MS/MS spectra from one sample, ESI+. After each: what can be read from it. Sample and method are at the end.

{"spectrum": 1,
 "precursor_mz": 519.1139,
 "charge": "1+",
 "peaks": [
  {"mz": 85.029, "relInt": 5, "assignment": "C4H5O2+"},
  {"mz": 119.050, "relInt": 3, "assignment": "C8H7O+"},
  {"mz": 121.029, "relInt": 12, "assignment": "C7H5O2+"},
  {"mz": 165.019, "relInt": 9, "assignment": "C8H5O4+"},
  {"mz": 213.055, "relInt": 3},
  {"mz": 243.066, "relInt": 2},
  {"mz": 255.065, "relInt": 5, "assignment": "C15H11O4+"},
  {"mz": 256.073, "relInt": 6},
  {"mz": 267.066, "relInt": 2, "assignment": "C16H11O4+"},
  {"mz": 271.060, "relInt": 7, "assignment": "C15H11O5+"},
  {"mz": 283.060, "relInt": 60, "assignment": "C16H11O5+"},
  {"mz": 284.068, "relInt": 30, "assignment": "C16H12O5+•"},
  {"mz": 285.075, "relInt": 3},
  {"mz": 295.060, "relInt": 36, "assignment": "C17H11O5+"},
  {"mz": 297.076, "relInt": 15, "assignment": "C17H13O5+"},
  {"mz": 308.068, "relInt": 3},
  {"mz": 309.075, "relInt": 7, "assignment": "C18H13O5+"},
  {"mz": 311.057, "relInt": 4},
  {"mz": 313.071, "relInt": 100, "assignment": "C17H13O6+"},
  {"mz": 314.075, "relInt": 2},
  {"mz": 323.092, "relInt": 8, "assignment": "C19H15O5+"},
  {"mz": 325.071, "relInt": 5, "assignment": "C18H13O6+"},
  {"mz": 337.071, "relInt": 20, "assignment": "C19H13O6+"},
  {"mz": 343.082, "relInt": 4},
  {"mz": 351.086, "relInt": 4},
  {"mz": 361.071, "relInt": 4, "assignment": "C21H13O6+"},
  {"mz": 379.082, "relInt": 10, "assignment": "C21H15O7+"},
  {"mz": 397.092, "relInt": 6, "assignment": "C21H17O8+"},
  {"mz": 415.104, "relInt": 2, "assignment": "C21H19O9+"},
  {"mz": 433.114, "relInt": 2, "assignment": "C21H21O10+"},
  {"mz": 439.103, "relInt": 9},
  {"mz": 457.113, "relInt": 7},
  {"mz": 475.125, "relInt": 3},
  {"mz": 483.092, "relInt": 9, "assignment": "C24H19O11+"},
  {"mz": 501.103, "relInt": 15, "assignment": "C24H21O12+"},
  {"mz": 519.114, "relInt": 30, "assignment": "C24H23O13+ precursor"}
]}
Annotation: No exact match. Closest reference: Eriodictyol-7-O-glucoside, O=C1CC(c2ccc(O)c(O)c2)Oc2cc(OC3OC(CO)C(O)C(O)C3O)cc(O)c21 ([M+H-H2O]+ 433.1129), shifted by +86.0004 (+C3H2O3). Ion formula C24H23O13+. The scaffold is a hypothesis. CE 27.5.

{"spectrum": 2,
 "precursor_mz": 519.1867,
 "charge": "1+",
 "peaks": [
  {"mz": 69.034, "relInt": 2},
  {"mz": 85.029, "relInt": 3},
  {"mz": 94.042, "relInt": 2},
  {"mz": 97.029, "relInt": 1},
  {"mz": 115.054, "relInt": 1},
  {"mz": 117.070, "relInt": 1},
  {"mz": 122.037, "relInt": 5},
  {"mz": 137.060, "relInt": 100, "assignment": "C8H9O2+"},
  {"mz": 138.063, "relInt": 1},
  {"mz": 143.049, "relInt": 8, "assignment": "C10H7O+"},
  {"mz": 151.039, "relInt": 17, "assignment": "C8H7O3+"},
  {"mz": 175.075, "relInt": 2},
  {"mz": 203.070, "relInt": 2},
  {"mz": 205.086, "relInt": 4, "assignment": "C12H13O3+"},
  {"mz": 219.101, "relInt": 2},
  {"mz": 295.061, "relInt": 1},
  {"mz": 327.123, "relInt": 16, "assignment": "C19H19O5+"},
  {"mz": 357.134, "relInt": 8, "assignment": "C20H21O6+"},
  {"mz": 519.186, "relInt": 27, "assignment": "C26H31O11+ precursor"}
]}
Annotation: Composition C26H31O11+; not identified further. CE 27.5.

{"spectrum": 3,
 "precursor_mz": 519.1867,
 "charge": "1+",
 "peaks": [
  {"mz": 69.034, "relInt": 2},
  {"mz": 85.029, "relInt": 3},
  {"mz": 94.042, "relInt": 2},
  {"mz": 97.029, "relInt": 1},
  {"mz": 115.054, "relInt": 1},
  {"mz": 117.070, "relInt": 1},
  {"mz": 122.037, "relInt": 5},
  {"mz": 137.060, "relInt": 100, "assignment": "C8H9O2+"},
  {"mz": 138.063, "relInt": 1},
  {"mz": 143.049, "relInt": 8, "assignment": "C10H7O+"},
  {"mz": 151.039, "relInt": 17, "assignment": "C8H7O3+"},
  {"mz": 175.075, "relInt": 2},
  {"mz": 203.070, "relInt": 2},
  {"mz": 205.086, "relInt": 4, "assignment": "C12H13O3+"},
  {"mz": 219.101, "relInt": 2},
  {"mz": 295.061, "relInt": 1},
  {"mz": 327.123, "relInt": 16, "assignment": "C19H19O5+"},
  {"mz": 357.134, "relInt": 8, "assignment": "C20H21O6+"},
  {"mz": 519.186, "relInt": 27, "assignment": "C26H31O11+ precursor"}
]}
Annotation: Composition C26H31O11+; not identified further. CE 27.5.

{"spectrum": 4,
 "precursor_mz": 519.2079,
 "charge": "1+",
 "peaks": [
  {"mz": 55.055, "relInt": 22, "assignment": "C4H7+"},
  {"mz": 67.055, "relInt": 23, "assignment": "C5H7+"},
  {"mz": 69.034, "relInt": 28, "assignment": "C4H5O+"},
  {"mz": 69.070, "relInt": 25, "assignment": "C5H9+"},
  {"mz": 79.055, "relInt": 37, "assignment": "C6H7+"},
  {"mz": 81.070, "relInt": 51, "assignment": "C6H9+"},
  {"mz": 83.050, "relInt": 69, "assignment": "C5H7O+"},
  {"mz": 85.029, "relInt": 46, "assignment": "C4H5O2+"},
  {"mz": 85.066, "relInt": 22, "assignment": "C5H9O+"},
  {"mz": 91.055, "relInt": 44, "assignment": "C7H7+"},
  {"mz": 93.070, "relInt": 34, "assignment": "C7H9+"},
  {"mz": 95.050, "relInt": 48, "assignment": "C6H7O+"},
  {"mz": 97.065, "relInt": 58, "assignment": "C6H9O+"},
  {"mz": 105.071, "relInt": 71, "assignment": "C8H9+"},
  {"mz": 107.086, "relInt": 28, "assignment": "C8H11+"},
  {"mz": 109.065, "relInt": 22, "assignment": "C7H9O+"},
  {"mz": 119.086, "relInt": 32, "assignment": "C9H11+"},
  {"mz": 121.065, "relInt": 56, "assignment": "C8H9O+"},
  {"mz": 125.060, "relInt": 79, "assignment": "C7H9O2+"},
  {"mz": 131.086, "relInt": 24, "assignment": "C10H11+"},
  {"mz": 137.060, "relInt": 96, "assignment": "C8H9O2+"},
  {"mz": 141.018, "relInt": 31, "assignment": "C6H5O4+"},
  {"mz": 143.071, "relInt": 50, "assignment": "C7H11O3+"},
  {"mz": 145.101, "relInt": 99, "assignment": "C11H13+"},
  {"mz": 159.117, "relInt": 53, "assignment": "C12H15+"},
  {"mz": 163.112, "relInt": 64, "assignment": "C11H15O+"},
  {"mz": 173.096, "relInt": 60, "assignment": "C12H13O+"},
  {"mz": 187.112, "relInt": 94, "assignment": "C13H15O+"},
  {"mz": 191.107, "relInt": 27, "assignment": "C12H15O2+"},
  {"mz": 205.122, "relInt": 75, "assignment": "C13H17O2+"},
  {"mz": 209.117, "relInt": 36, "assignment": "C12H17O3+"},
  {"mz": 215.107, "relInt": 100, "assignment": "C14H15O2+"},
  {"mz": 233.118, "relInt": 67, "assignment": "C14H17O3+"},
  {"mz": 246.149, "relInt": 30},
  {"mz": 251.128, "relInt": 59, "assignment": "C14H19O4+"},
  {"mz": 343.174, "relInt": 27}
]}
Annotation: Best formula C23H34O13 as [M+H]+; not identified further. CE 27.5.

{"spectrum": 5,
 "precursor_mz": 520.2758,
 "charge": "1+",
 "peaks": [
  {"mz": 55.055, "relInt": 22, "assignment": "C4H7+"},
  {"mz": 67.055, "relInt": 18, "assignment": "C5H7+"},
  {"mz": 69.034, "relInt": 9, "assignment": "C4H5O+"},
  {"mz": 69.071, "relInt": 17, "assignment": "C5H9+"},
  {"mz": 71.050, "relInt": 27, "assignment": "C4H7O+"},
  {"mz": 79.055, "relInt": 21, "assignment": "C6H7+"},
  {"mz": 81.071, "relInt": 57, "assignment": "C6H9+"},
  {"mz": 85.029, "relInt": 19, "assignment": "C4H5O2+"},
  {"mz": 91.055, "relInt": 26, "assignment": "C7H7+"},
  {"mz": 93.071, "relInt": 41, "assignment": "C7H9+"},
  {"mz": 95.086, "relInt": 40, "assignment": "C7H11+"},
  {"mz": 97.029, "relInt": 11, "assignment": "C5H5O2+"},
  {"mz": 97.065, "relInt": 9, "assignment": "C6H9O+"},
  {"mz": 99.081, "relInt": 16, "assignment": "C6H11O+"},
  {"mz": 105.070, "relInt": 66, "assignment": "C8H9+"},
  {"mz": 107.086, "relInt": 37, "assignment": "C8H11+"},
  {"mz": 109.102, "relInt": 27, "assignment": "C8H13+"},
  {"mz": 119.086, "relInt": 27, "assignment": "C9H11+"},
  {"mz": 121.101, "relInt": 48, "assignment": "C9H13+"},
  {"mz": 123.117, "relInt": 14, "assignment": "C9H15+"},
  {"mz": 125.096, "relInt": 38, "assignment": "C8H13O+"},
  {"mz": 127.039, "relInt": 11, "assignment": "C6H7O3+"},
  {"mz": 127.076, "relInt": 14, "assignment": "C7H11O2+"},
  {"mz": 131.086, "relInt": 13, "assignment": "C10H11+"},
  {"mz": 133.101, "relInt": 100, "assignment": "C10H13+"},
  {"mz": 135.117, "relInt": 12, "assignment": "C10H15+"},
  {"mz": 143.107, "relInt": 50, "assignment": "C8H15O2+"},
  {"mz": 145.102, "relInt": 26, "assignment": "C11H13+"},
  {"mz": 147.117, "relInt": 21, "assignment": "C11H15+"},
  {"mz": 149.133, "relInt": 31, "assignment": "C11H17+"},
  {"mz": 159.117, "relInt": 17, "assignment": "C12H15+"},
  {"mz": 161.133, "relInt": 13, "assignment": "C12H17+"},
  {"mz": 167.143, "relInt": 64, "assignment": "C11H19O+"},
  {"mz": 201.164, "relInt": 19, "assignment": "C15H21+"},
  {"mz": 219.175, "relInt": 68, "assignment": "C15H23O+"},
  {"mz": 237.185, "relInt": 13, "assignment": "C15H25O2+"}
]}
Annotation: Likely formula C24H38O11 ([M+NH4]+, ion C24H42NO11+). CE 27.5.

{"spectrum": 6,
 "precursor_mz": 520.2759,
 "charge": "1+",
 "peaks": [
  {"mz": 53.039, "relInt": 8, "assignment": "C4H5+"},
  {"mz": 55.055, "relInt": 8, "assignment": "C4H7+"},
  {"mz": 67.055, "relInt": 12, "assignment": "C5H7+"},
  {"mz": 69.034, "relInt": 11, "assignment": "C4H5O+"},
  {"mz": 69.071, "relInt": 9, "assignment": "C5H9+"},
  {"mz": 71.050, "relInt": 24, "assignment": "C4H7O+"},
  {"mz": 79.055, "relInt": 19, "assignment": "C6H7+"},
  {"mz": 81.071, "relInt": 44, "assignment": "C6H9+"},
  {"mz": 85.029, "relInt": 19, "assignment": "C4H5O2+"},
  {"mz": 91.055, "relInt": 21, "assignment": "C7H7+"},
  {"mz": 93.071, "relInt": 36, "assignment": "C7H9+"},
  {"mz": 95.086, "relInt": 30, "assignment": "C7H11+"},
  {"mz": 97.065, "relInt": 9, "assignment": "C6H9O+"},
  {"mz": 99.081, "relInt": 9, "assignment": "C6H11O+"},
  {"mz": 105.019, "relInt": 7, "assignment": "C3H5O4+"},
  {"mz": 105.070, "relInt": 62, "assignment": "C8H9+"},
  {"mz": 107.086, "relInt": 27, "assignment": "C8H11+"},
  {"mz": 109.102, "relInt": 23, "assignment": "C8H13+"},
  {"mz": 119.086, "relInt": 26, "assignment": "C9H11+"},
  {"mz": 121.102, "relInt": 23, "assignment": "C9H13+"},
  {"mz": 125.096, "relInt": 41, "assignment": "C8H13O+"},
  {"mz": 131.086, "relInt": 10, "assignment": "C10H11+"},
  {"mz": 133.101, "relInt": 100, "assignment": "C10H13+"},
  {"mz": 137.060, "relInt": 8, "assignment": "C8H9O2+"},
  {"mz": 143.107, "relInt": 55, "assignment": "C8H15O2+"},
  {"mz": 145.101, "relInt": 25, "assignment": "C11H13+"},
  {"mz": 147.117, "relInt": 24, "assignment": "C11H15+"},
  {"mz": 149.133, "relInt": 17, "assignment": "C11H17+"},
  {"mz": 159.117, "relInt": 15, "assignment": "C12H15+"},
  {"mz": 161.132, "relInt": 11, "assignment": "C12H17+"},
  {"mz": 167.143, "relInt": 34, "assignment": "C11H19O+"},
  {"mz": 173.132, "relInt": 8, "assignment": "C13H17+"},
  {"mz": 191.142, "relInt": 8, "assignment": "C13H19O+"},
  {"mz": 201.164, "relInt": 25, "assignment": "C15H21+"},
  {"mz": 219.175, "relInt": 56, "assignment": "C15H23O+"},
  {"mz": 237.185, "relInt": 12, "assignment": "C15H25O2+"}
]}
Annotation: Likely formula C24H38O11 ([M+NH4]+, ion C24H42NO11+). CE 27.5.

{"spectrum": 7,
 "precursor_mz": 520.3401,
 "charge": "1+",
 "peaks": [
  {"mz": 60.082, "relInt": 7, "assignment": "C3H10N+"},
  {"mz": 71.074, "relInt": 4},
  {"mz": 86.097, "relInt": 33, "assignment": "C5H12N+"},
  {"mz": 98.985, "relInt": 4},
  {"mz": 104.108, "relInt": 3},
  {"mz": 125.000, "relInt": 22, "assignment": "C2H6O4P+"},
  {"mz": 184.073, "relInt": 100, "assignment": "C5H15NO4P+"},
  {"mz": 520.339, "relInt": 1, "assignment": "C26H51NO7P+ precursor"}
]}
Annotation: Lipid: LPC 18:2 (C26H50NO7P, [M+H]+). CE 27.5.

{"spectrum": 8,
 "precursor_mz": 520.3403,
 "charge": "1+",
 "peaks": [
  {"mz": 55.055, "relInt": 2},
  {"mz": 56.050, "relInt": 2},
  {"mz": 58.066, "relInt": 1},
  {"mz": 60.082, "relInt": 19, "assignment": "C3H10N+"},
  {"mz": 67.055, "relInt": 3},
  {"mz": 69.071, "relInt": 1},
  {"mz": 71.074, "relInt": 7},
  {"mz": 81.071, "relInt": 3},
  {"mz": 86.097, "relInt": 50, "assignment": "C5H12N+"},
  {"mz": 95.086, "relInt": 2},
  {"mz": 98.985, "relInt": 5, "assignment": "H4O4P+"},
  {"mz": 104.107, "relInt": 100, "assignment": "C5H14NO+"},
  {"mz": 125.000, "relInt": 29, "assignment": "C2H6O4P+"},
  {"mz": 184.074, "relInt": 100, "assignment": "C5H15NO4P+"},
  {"mz": 502.329, "relInt": 8, "assignment": "C26H49NO6P+"},
  {"mz": 520.340, "relInt": 23, "assignment": "C26H51NO7P+ precursor"}
]}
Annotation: Fragments are those of a lysophosphatidylcholine. Mass fits LPC 18:2, C26H50NO7P, as [M+H]+. Double-bond position and branching are not determined. CE 27.5.

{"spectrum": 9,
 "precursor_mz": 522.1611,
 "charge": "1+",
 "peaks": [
  {"mz": 91.055, "relInt": 1},
  {"mz": 93.071, "relInt": 1},
  {"mz": 103.055, "relInt": 8, "assignment": "C8H7+"},
  {"mz": 107.050, "relInt": 2},
  {"mz": 120.081, "relInt": 100},
  {"mz": 131.049, "relInt": 2},
  {"mz": 149.061, "relInt": 1},
  {"mz": 166.087, "relInt": 46, "assignment": "C9H12NO2+"}
]}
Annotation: The ion is best explained as C24H28NO12+. CE 27.5.

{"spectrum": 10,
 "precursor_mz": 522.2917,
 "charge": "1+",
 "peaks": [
  {"mz": 55.055, "relInt": 12, "assignment": "C4H7+"},
  {"mz": 67.055, "relInt": 14, "assignment": "C5H7+"},
  {"mz": 69.034, "relInt": 10, "assignment": "C4H5O+"},
  {"mz": 69.071, "relInt": 14, "assignment": "C5H9+"},
  {"mz": 71.050, "relInt": 16, "assignment": "C4H7O+"},
  {"mz": 79.055, "relInt": 25, "assignment": "C6H7+"},
  {"mz": 81.034, "relInt": 7, "assignment": "C5H5O+"},
  {"mz": 81.071, "relInt": 89, "assignment": "C6H9+"},
  {"mz": 83.086, "relInt": 7, "assignment": "C6H11+"},
  {"mz": 85.029, "relInt": 24, "assignment": "C4H5O2+"},
  {"mz": 87.008, "relInt": 10, "assignment": "C3H3O3+"},
  {"mz": 91.055, "relInt": 17, "assignment": "C7H7+"},
  {"mz": 93.071, "relInt": 48, "assignment": "C7H9+"},
  {"mz": 95.086, "relInt": 35, "assignment": "C7H11+"},
  {"mz": 97.029, "relInt": 7, "assignment": "C5H5O2+"},
  {"mz": 98.976, "relInt": 6},
  {"mz": 105.019, "relInt": 16, "assignment": "C3H5O4+"},
  {"mz": 105.070, "relInt": 44, "assignment": "C8H9+"},
  {"mz": 107.086, "relInt": 54, "assignment": "C8H11+"},
  {"mz": 109.102, "relInt": 34, "assignment": "C8H13+"},
  {"mz": 119.086, "relInt": 57, "assignment": "C9H11+"},
  {"mz": 121.102, "relInt": 13, "assignment": "C9H13+"},
  {"mz": 123.117, "relInt": 22, "assignment": "C9H15+"},
  {"mz": 127.039, "relInt": 11, "assignment": "C6H7O3+"},
  {"mz": 127.112, "relInt": 17, "assignment": "C8H15O+"},
  {"mz": 133.102, "relInt": 45, "assignment": "C10H13+"},
  {"mz": 135.117, "relInt": 100, "assignment": "C10H15+"},
  {"mz": 143.107, "relInt": 11, "assignment": "C8H15O2+"},
  {"mz": 145.049, "relInt": 6, "assignment": "C6H9O4+"},
  {"mz": 147.117, "relInt": 25, "assignment": "C11H15+"},
  {"mz": 153.127, "relInt": 10, "assignment": "C10H17O+"},
  {"mz": 161.133, "relInt": 14, "assignment": "C12H17+"},
  {"mz": 203.180, "relInt": 65, "assignment": "C15H23+"},
  {"mz": 221.190, "relInt": 43, "assignment": "C15H25O+"},
  {"mz": 228.048, "relInt": 6},
  {"mz": 249.061, "relInt": 7, "assignment": "C9H13O8+"}
]}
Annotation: Likely formula C24H40O11 ([M+NH4]+, ion C24H44NO11+). CE 27.5.

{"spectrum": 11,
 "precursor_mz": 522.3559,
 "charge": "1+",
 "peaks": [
  {"mz": 55.055, "relInt": 2},
  {"mz": 56.050, "relInt": 2},
  {"mz": 57.071, "relInt": 1},
  {"mz": 58.066, "relInt": 1},
  {"mz": 60.082, "relInt": 17, "assignment": "C3H10N+"},
  {"mz": 67.055, "relInt": 2},
  {"mz": 69.071, "relInt": 2},
  {"mz": 70.989, "relInt": 1},
  {"mz": 71.074, "relInt": 7},
  {"mz": 79.055, "relInt": 1},
  {"mz": 81.070, "relInt": 2},
  {"mz": 83.086, "relInt": 1},
  {"mz": 86.097, "relInt": 51, "assignment": "C5H12N+"},
  {"mz": 95.086, "relInt": 1},
  {"mz": 98.985, "relInt": 4, "assignment": "H4O4P+"},
  {"mz": 104.107, "relInt": 98, "assignment": "C5H14NO+"},
  {"mz": 109.102, "relInt": 1},
  {"mz": 125.000, "relInt": 31, "assignment": "C2H6O4P+"},
  {"mz": 184.073, "relInt": 100, "assignment": "C5H15NO4P+"},
  {"mz": 339.290, "relInt": 2},
  {"mz": 504.345, "relInt": 9, "assignment": "C26H51NO6P+"},
  {"mz": 522.355, "relInt": 26, "assignment": "C26H53NO7P+ precursor"}
]}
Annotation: lysophosphatidylcholine; LPC 18:1; C26H52NO7P; [M+H]+. The chain is known only by its carbons and double bonds. CE 27.5.

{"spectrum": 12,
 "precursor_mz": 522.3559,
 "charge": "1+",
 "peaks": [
  {"mz": 60.082, "relInt": 6, "assignment": "C3H10N+"},
  {"mz": 71.074, "relInt": 3},
  {"mz": 86.097, "relInt": 32, "assignment": "C5H12N+"},
  {"mz": 98.985, "relInt": 3},
  {"mz": 104.107, "relInt": 3},
  {"mz": 125.000, "relInt": 22, "assignment": "C2H6O4P+"},
  {"mz": 184.073, "relInt": 100, "assignment": "C5H15NO4P+"},
  {"mz": 504.344, "relInt": 1},
  {"mz": 522.354, "relInt": 2, "assignment": "C26H53NO7P+ precursor"}
]}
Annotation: Lipid: LPC 18:1 (C26H52NO7P, [M+H]+). CE 27.5.

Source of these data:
Organism listed for the study: Rhynchosia volubilis
Acquired on: Q Exactive
Title: Reference metabolome of Rhynchosia volubilis, several tissues, redundant spectra removed
